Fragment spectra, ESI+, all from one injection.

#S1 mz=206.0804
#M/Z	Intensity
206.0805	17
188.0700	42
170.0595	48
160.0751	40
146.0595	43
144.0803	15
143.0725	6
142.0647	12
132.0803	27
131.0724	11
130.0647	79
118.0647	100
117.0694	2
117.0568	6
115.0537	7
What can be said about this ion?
[M+H]+ of Indolelactic acid (C11H11NO3); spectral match. O=C(O)C(O)Cc1c[nH]c2ccccc12. Compound class: Organoheterocyclic compounds > Indoles and derivatives. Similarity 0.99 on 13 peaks. Observed at 615 s.
Peak assignments: 115.0537 C9H7+; 118.0647 C8H8N+ (piece *c1c[nH]c2ccccc12); 130.0647 C9H8N+ indolylmethyl (quinolinium); 131.0724 C9H9N+•; 132.0803 C9H10N+ (piece *Cc1c[nH]c2ccccc12); 142.0647 C10H8N+; 144.0803 C10H10N+; 146.0595 C9H8NO+; 160.0751 C10H10NO+; 170.0595 C11H8NO+; 188.0700 C11H10NO2+; 206.0805 C11H12NO3+ (precursor)

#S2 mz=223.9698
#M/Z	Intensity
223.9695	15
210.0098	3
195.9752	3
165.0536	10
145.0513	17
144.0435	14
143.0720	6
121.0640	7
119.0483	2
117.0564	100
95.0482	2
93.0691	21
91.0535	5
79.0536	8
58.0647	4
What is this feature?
C9H7BrNO+; most likely C9H6BrNO as [M+H]+. No structure assigned. Estimated probability 0.97. Observed at 623 s.
Peak assignments: 79.0536 C6H7+; 91.0535 C7H7+; 117.0564 C8H7N+•; 144.0435 C9H6NO+; 145.0513 C9H7NO+•; 223.9695 C9H7BrNO+ (precursor)

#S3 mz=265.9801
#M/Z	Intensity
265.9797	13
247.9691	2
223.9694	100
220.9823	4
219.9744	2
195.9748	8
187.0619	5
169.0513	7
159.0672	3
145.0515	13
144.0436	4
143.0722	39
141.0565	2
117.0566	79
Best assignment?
Ion formula probably C11H9BrNO2+. Estimated probability 0.79. Observed at 621 s.
Peak assignments: 117.0566 C8H7N+•; 143.0722 C10H9N+•; 145.0515 C9H7NO+•; 195.9748 C8H7BrN+; 223.9694 C9H7BrNO+; 265.9797 C11H9BrNO2+ (precursor)

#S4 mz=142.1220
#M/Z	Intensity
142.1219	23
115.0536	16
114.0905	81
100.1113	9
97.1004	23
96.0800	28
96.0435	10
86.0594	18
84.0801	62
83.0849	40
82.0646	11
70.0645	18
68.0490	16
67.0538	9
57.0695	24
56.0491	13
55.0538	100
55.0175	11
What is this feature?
C8H16NO+; most likely C8H15NO as [M+H]+. No structure assigned. Estimated probability 0.73. Observed at 603 s.
Peak assignments: 55.0175 C3H3O+; 55.0538 C4H7+; 56.0491 C3H6N+; 57.0695 C4H9+; 67.0538 C5H7+; 68.0490 C4H6N+; 70.0645 C4H8N+; 82.0646 C5H8N+; 83.0849 C6H11+; 84.0801 C5H10N+; 86.0594 C4H8NO+; 96.0800 C6H10N+; 97.1004 C7H13+; 100.1113 C6H14N+; 114.0905 C6H12NO+; 142.1219 C8H16NO+ (precursor)
Structure candidates for C8H17NO2 [M+H-H2O]+, most likely first: 11% Pregabalin, CC(C)CC(CN)CC(=O)O; 89% something else

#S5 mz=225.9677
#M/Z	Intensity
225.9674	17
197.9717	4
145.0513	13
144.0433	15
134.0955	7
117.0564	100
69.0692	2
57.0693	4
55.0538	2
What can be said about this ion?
Unassigned. Observed at 623 s.

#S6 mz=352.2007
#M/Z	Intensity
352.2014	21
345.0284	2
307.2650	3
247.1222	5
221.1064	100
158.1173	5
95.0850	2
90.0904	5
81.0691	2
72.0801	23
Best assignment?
Ion formula C21H26N3O2+; adduct and structure open. Estimated probability 0.95. Observed at 620 s.
Peak assignments: 72.0801 C4H10N+; 90.0904 C4H12NO+; 158.1173 C8H16NO2+; 221.1064 C15H13N2+; 247.1222 C17H15N2+; 352.2014 C21H26N3O2+ (precursor)

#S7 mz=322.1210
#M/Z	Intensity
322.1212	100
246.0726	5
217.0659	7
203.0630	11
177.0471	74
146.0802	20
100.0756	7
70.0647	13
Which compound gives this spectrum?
C15H20N3O3S+; most likely C15H19N3O3S as [M+H]+. No structure assigned. Estimated probability 0.99. Observed at 609 s.
Peak assignments: 70.0647 C4H8N+; 100.0756 C5H10NO+; 146.0802 C6H12NO3+; 177.0471 C9H9N2S+; 203.0630 C11H11N2S+; 217.0659 C13H13OS+; 322.1212 C15H20N3O3S+ (precursor)
Structure candidates for C15H19N3O3S [M+H]+, most likely first: 23% O=C(O)COCCN1CCN(c2nsc3ccccc23)CC1 (in silico); 77% something else

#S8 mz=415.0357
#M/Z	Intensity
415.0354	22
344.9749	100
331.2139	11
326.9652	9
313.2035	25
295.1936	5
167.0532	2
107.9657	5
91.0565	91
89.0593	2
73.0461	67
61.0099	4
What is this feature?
Unknown. Observed at 610 s.

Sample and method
Organism or sample type: Homo sapiens
Mass spectrometer: Orbitrap Fusion Lumos
Study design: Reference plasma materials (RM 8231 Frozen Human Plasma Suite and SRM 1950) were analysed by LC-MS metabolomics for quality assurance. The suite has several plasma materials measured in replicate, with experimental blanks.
Run details: method: C18 HSS T3, positive mode; material: plasma (NIST RM 8231 suite); group: suite 2 material C; extract: cold ethanol protein precipitation
Title: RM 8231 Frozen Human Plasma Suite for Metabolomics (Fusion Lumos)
